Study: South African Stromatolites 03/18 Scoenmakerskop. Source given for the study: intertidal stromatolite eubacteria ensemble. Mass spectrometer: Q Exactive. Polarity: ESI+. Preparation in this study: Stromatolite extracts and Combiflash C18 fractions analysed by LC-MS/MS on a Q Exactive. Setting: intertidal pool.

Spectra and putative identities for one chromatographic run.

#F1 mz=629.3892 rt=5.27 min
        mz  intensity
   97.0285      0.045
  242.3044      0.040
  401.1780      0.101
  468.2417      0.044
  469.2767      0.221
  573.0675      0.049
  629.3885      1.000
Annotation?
No confident match or formula.

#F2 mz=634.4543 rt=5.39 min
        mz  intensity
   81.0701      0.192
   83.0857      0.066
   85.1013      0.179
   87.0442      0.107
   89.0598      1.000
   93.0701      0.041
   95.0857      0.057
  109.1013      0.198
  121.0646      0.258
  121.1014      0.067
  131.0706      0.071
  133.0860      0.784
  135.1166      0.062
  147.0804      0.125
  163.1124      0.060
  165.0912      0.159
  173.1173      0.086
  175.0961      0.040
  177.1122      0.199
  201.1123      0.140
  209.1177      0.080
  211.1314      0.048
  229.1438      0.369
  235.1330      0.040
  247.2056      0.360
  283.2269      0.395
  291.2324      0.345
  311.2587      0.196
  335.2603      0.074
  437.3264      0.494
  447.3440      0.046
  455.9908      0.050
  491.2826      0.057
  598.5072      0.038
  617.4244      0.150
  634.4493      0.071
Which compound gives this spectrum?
Formula C33H60O10, ion [M+NH4]+. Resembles Nonoxynol-9 (CCCCCCCCCc1ccc(OCCOCCOCCOCCOCCOCCOCCOCCOCCO)cc1) but not peak for peak; possibly an isomer. Compound class: Benzenoids > Phenol ethers.
Peak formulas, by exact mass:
- m/z 85.1013 C6H13+
- m/z 87.0442 C4H7O2+
- m/z 89.0598 C4H9O2+
- m/z 93.0701 C7H9+
- m/z 121.0646 C8H9O+
- m/z 131.0706 C6H11O3+
- m/z 133.0860 C6H13O3+
- m/z 147.0804 C10H11O+
- m/z 163.1124 C11H15O+
- m/z 165.0912 C10H13O2+
- m/z 175.0961 C8H15O4+
- m/z 177.1122 C8H17O4+
- m/z 209.1177 C12H17O3+
- m/z 247.2056 C17H27O+
- m/z 291.2324 C19H31O2+
- m/z 617.4244 C33H61O10+ (NH3 lost)
- m/z 634.4493 C33H64NO10+ precursor

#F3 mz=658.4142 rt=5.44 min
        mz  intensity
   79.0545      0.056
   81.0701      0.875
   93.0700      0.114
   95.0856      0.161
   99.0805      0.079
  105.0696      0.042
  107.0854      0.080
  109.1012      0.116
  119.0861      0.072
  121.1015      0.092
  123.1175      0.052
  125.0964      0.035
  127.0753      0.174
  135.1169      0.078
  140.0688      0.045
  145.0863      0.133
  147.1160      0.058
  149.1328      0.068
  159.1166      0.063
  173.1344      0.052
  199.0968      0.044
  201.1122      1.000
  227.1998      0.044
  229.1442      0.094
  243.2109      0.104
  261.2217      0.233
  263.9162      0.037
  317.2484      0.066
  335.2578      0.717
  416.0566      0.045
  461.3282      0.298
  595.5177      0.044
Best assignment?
Composition C32H61NNaO11+; not identified further. Another ion of the same compound would help confirm this.
Peak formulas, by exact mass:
- m/z 79.0545 C6H7+
- m/z 81.0701 C6H9+
- m/z 93.0700 C7H9+
- m/z 95.0856 C7H11+
- m/z 99.0805 C6H11O+
- m/z 105.0696 C8H9+
- m/z 107.0854 C8H11+
- m/z 109.1012 C8H13+
- m/z 119.0861 C9H11+
- m/z 121.1015 C9H13+
- m/z 123.1175 C9H15+
- m/z 127.0753 C7H11O2+
- m/z 135.1169 C10H15+
- m/z 140.0688 C5H11NNaO2+
- m/z 145.0863 C7H13O3+
- m/z 147.1160 C11H15+
- m/z 149.1328 C11H17+
- m/z 159.1166 C12H15+
- m/z 199.0968 C10H15O4+
- m/z 201.1122 C10H17O4+
- m/z 229.1442 C12H21O4+
- m/z 243.2109 C18H27+
- m/z 261.2217 C18H29O+
- m/z 317.2484 C21H33O2+
- m/z 335.2578 C21H35O3+

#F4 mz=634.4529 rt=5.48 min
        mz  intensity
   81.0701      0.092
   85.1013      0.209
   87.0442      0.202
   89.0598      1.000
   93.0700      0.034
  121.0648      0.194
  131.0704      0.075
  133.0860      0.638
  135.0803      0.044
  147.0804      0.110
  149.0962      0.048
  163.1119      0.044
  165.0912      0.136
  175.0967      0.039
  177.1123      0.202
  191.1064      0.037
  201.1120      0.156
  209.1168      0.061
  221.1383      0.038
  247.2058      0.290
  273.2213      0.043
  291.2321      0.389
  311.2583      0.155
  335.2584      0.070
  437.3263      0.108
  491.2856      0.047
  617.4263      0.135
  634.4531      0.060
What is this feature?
Tentative: Nonoxynol-9 (C33H60O10, [M+NH4]+), CCCCCCCCCc1ccc(OCCOCCOCCOCCOCCOCCOCCOCCOCCO)cc1, or a close isomer. Class: Benzenoids > Phenol ethers.
Peak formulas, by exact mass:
- m/z 85.1013 C6H13+
- m/z 87.0442 C4H7O2+
- m/z 89.0598 C4H9O2+
- m/z 93.0700 C7H9+
- m/z 121.0648 C8H9O+
- m/z 131.0704 C6H11O3+
- m/z 133.0860 C6H13O3+
- m/z 135.0803 C9H11O+
- m/z 147.0804 C10H11O+
- m/z 149.0962 C10H13O+
- m/z 163.1119 C11H15O+
- m/z 165.0912 C10H13O2+
- m/z 175.0967 C8H15O4+
- m/z 177.1123 C8H17O4+
- m/z 191.1064 C12H15O2+
- m/z 209.1168 C12H17O3+
- m/z 221.1383 C10H21O5+
- m/z 247.2058 C17H27O+
- m/z 273.2213 C19H29O+
- m/z 291.2321 C19H31O2+
- m/z 335.2584 C21H35O3+
- m/z 491.2856 C24H43O10+
- m/z 617.4263 C33H61O10+ (NH3 lost)
- m/z 634.4531 C33H64NO10+ precursor

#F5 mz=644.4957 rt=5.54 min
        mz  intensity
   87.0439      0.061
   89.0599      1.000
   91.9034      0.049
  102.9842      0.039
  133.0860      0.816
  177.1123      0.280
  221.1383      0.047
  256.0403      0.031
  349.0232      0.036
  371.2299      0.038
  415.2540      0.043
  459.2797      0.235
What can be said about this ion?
Likely formula C32H66O11 ([M+NH4]+, ion C32H70NO11+). Class: Organooxygen compounds.
Peak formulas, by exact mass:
- m/z 87.0439 C4H7O2+
- m/z 89.0599 C4H9O2+
- m/z 133.0860 C6H13O3+
- m/z 177.1123 C8H17O4+
- m/z 221.1383 C10H21O5+
- m/z 415.2540 C18H39O10+
- m/z 459.2797 C20H43O11+
Structure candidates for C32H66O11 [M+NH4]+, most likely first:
- CCCCCCCCCCCCOCCOCCOCCOCCOCCOCCOCCOCCOCCOCCO, p=37%
- CC(C)CC(C)CC(CC(C)C)OCCOCCOCCOCCOCCOCCOCCOCCOCCOCCO, p=6%
- CCCCCCCCCCC(C)OCCOCCOCCOCCOCCOCCOCCOCCOCCOCCO (in silico), p=4%
- not listed, p=53%

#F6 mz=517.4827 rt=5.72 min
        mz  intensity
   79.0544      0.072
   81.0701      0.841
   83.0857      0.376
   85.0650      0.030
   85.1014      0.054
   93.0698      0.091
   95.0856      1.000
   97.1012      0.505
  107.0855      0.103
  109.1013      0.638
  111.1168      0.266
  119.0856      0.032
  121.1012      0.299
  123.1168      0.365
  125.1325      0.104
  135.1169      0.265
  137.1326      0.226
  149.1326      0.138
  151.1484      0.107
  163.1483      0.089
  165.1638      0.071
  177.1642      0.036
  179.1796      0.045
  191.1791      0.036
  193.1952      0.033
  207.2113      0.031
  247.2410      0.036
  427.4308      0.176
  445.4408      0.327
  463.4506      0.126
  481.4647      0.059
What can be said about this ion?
Likely formula C31H64O5 ([M+H]+, ion C31H65O5+). Class: Fatty Acyls.
Peak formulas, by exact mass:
- m/z 79.0544 C6H7+
- m/z 81.0701 C6H9+
- m/z 83.0857 C6H11+
- m/z 85.1014 C6H13+
- m/z 93.0698 C7H9+
- m/z 95.0856 C7H11+
- m/z 97.1012 C7H13+
- m/z 107.0855 C8H11+
- m/z 109.1013 C8H13+
- m/z 111.1168 C8H15+
- m/z 121.1012 C9H13+
- m/z 123.1168 C9H15+
- m/z 125.1325 C9H17+
- m/z 135.1169 C10H15+
- m/z 137.1326 C10H17+
- m/z 149.1326 C11H17+
- m/z 151.1484 C11H19+
- m/z 163.1483 C12H19+
- m/z 165.1638 C12H21+
- m/z 179.1796 C13H23+
- m/z 427.4308 C31H55+ (H10O5 lost)
- m/z 445.4408 C31H57O+ (H8O4 lost)
- m/z 463.4506 C31H59O2+ (3 H2O lost)

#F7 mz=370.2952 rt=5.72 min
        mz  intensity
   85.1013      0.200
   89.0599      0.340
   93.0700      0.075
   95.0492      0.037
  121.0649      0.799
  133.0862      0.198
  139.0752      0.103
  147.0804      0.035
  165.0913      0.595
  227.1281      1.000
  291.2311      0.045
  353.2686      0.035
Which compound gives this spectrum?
Likely formula C21H36O4 ([M+NH4]+, ion C21H40NO4+). Class: Phenol ethers.
Peak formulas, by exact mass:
- m/z 85.1013 C6H13+
- m/z 93.0700 C7H9+
- m/z 121.0649 C8H9O+
- m/z 139.0752 C8H11O2+
- m/z 165.0913 C10H13O2+
- m/z 227.1281 C12H19O4+
- m/z 291.2311 C19H31O2+ (C2H9NO2 lost)
Structure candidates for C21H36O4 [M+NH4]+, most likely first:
- CCCCCCC(C)(C)c1ccc(OCCOCCOCCO)cc1, p=29%
- not listed, p=71%

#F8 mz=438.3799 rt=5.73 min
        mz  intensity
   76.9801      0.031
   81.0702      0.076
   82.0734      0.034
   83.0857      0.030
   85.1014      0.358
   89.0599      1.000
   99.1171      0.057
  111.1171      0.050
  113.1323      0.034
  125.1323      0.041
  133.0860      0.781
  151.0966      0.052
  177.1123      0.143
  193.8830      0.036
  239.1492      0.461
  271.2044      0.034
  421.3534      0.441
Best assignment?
Likely formula C23H48O6 ([M+NH4]+, ion C23H52NO6+). Class: Organooxygen compounds.
Peak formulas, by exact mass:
- m/z 81.0702 C6H9+
- m/z 85.1014 C6H13+
- m/z 99.1171 C7H15+
- m/z 111.1171 C8H15+
- m/z 125.1323 C9H17+
- m/z 151.0966 C6H15O4+
- m/z 239.1492 C10H23O6+
- m/z 421.3534 C23H49O6+ (NH3 lost)
Structure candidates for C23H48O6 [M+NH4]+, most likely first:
- 2-[2-[2-[2-(2-tridecoxyethoxy)ethoxy]ethoxy]ethoxy]ethanol, CCCCCCCCCCCCCOCCOCCOCCOCCOCCO, p=30%
- not listed, p=70%

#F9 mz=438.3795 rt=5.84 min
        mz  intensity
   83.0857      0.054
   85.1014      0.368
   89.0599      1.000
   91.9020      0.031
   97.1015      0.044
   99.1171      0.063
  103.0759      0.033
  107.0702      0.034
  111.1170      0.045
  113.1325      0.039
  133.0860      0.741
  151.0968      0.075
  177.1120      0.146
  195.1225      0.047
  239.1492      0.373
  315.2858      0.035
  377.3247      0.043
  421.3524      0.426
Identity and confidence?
Likely formula C23H48O6 ([M+NH4]+, ion C23H52NO6+). Class: Organooxygen compounds.
Peak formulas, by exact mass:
- m/z 83.0857 C6H11+
- m/z 85.1014 C6H13+
- m/z 97.1015 C7H13+
- m/z 99.1171 C7H15+
- m/z 111.1170 C8H15+
- m/z 151.0968 C6H15O4+
- m/z 195.1225 C8H19O5+
- m/z 239.1492 C10H23O6+
- m/z 421.3524 C23H49O6+ (NH3 lost)
Structure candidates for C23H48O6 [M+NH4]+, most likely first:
- 2-[2-[2-[2-(2-tridecoxyethoxy)ethoxy]ethoxy]ethoxy]ethanol, CCCCCCCCCCCCCOCCOCCOCCOCCOCCO, p=30%
- not listed, p=70%

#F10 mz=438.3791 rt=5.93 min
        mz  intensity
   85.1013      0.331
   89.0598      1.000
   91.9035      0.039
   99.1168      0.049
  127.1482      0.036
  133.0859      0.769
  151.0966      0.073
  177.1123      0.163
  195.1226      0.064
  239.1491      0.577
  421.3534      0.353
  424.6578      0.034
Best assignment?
Likely formula C23H48O6 ([M+NH4]+, ion C23H52NO6+). Class: Organooxygen compounds.
Peak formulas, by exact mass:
- m/z 85.1013 C6H13+
- m/z 99.1168 C7H15+
- m/z 151.0966 C6H15O4+
- m/z 195.1226 C8H19O5+
- m/z 239.1491 C10H23O6+
- m/z 421.3534 C23H49O6+ (NH3 lost)
Structure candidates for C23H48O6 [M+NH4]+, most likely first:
- 2-[2-[2-[2-(2-tridecoxyethoxy)ethoxy]ethoxy]ethoxy]ethanol, CCCCCCCCCCCCCOCCOCCOCCOCCOCCO, p=30%
- not listed, p=70%

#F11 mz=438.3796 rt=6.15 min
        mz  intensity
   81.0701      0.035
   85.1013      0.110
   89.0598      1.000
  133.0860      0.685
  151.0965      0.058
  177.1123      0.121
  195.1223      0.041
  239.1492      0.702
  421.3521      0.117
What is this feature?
Likely formula C23H48O6 ([M+NH4]+, ion C23H52NO6+). Class: Organooxygen compounds.
Peak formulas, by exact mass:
- m/z 85.1013 C6H13+
- m/z 151.0965 C6H15O4+
- m/z 195.1223 C8H19O5+
- m/z 239.1492 C10H23O6+
- m/z 421.3521 C23H49O6+ (NH3 lost)
Structure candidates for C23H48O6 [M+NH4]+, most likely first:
- 2-[2-[2-[2-(2-tridecoxyethoxy)ethoxy]ethoxy]ethoxy]ethanol, CCCCCCCCCCCCCOCCOCCOCCOCCOCCO, p=22%
- CCCCCCCCCCCC(C)OCCOCCOCCOCCOCCO (in silico), p=5%
- not listed, p=73%

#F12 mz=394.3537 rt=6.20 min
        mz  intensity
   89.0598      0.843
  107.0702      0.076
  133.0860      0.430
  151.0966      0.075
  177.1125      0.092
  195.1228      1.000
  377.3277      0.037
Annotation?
Likely formula C21H44O5 ([M+NH4]+, ion C21H48NO5+). Class: Organooxygen compounds.
Peak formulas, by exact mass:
- m/z 107.0702 C4H11O3+
- m/z 151.0966 C6H15O4+
- m/z 195.1228 C8H19O5+
Structure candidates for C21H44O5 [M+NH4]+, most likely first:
- 2-[2-[2-(2-tridecoxyethoxy)ethoxy]ethoxy]ethanol, CCCCCCCCCCCCCOCCOCCOCCOCCO, p=13%
- 2-[2-[2-(2-tridecan-7-yloxyethoxy)ethoxy]ethoxy]ethanol, CCCCCCC(CCCCCC)OCCOCCOCCOCCO, p=6%
- CCCCCCCCCCCC(C)OCCOCCOCCOCCO (in silico), p=4%
- not listed, p=77%
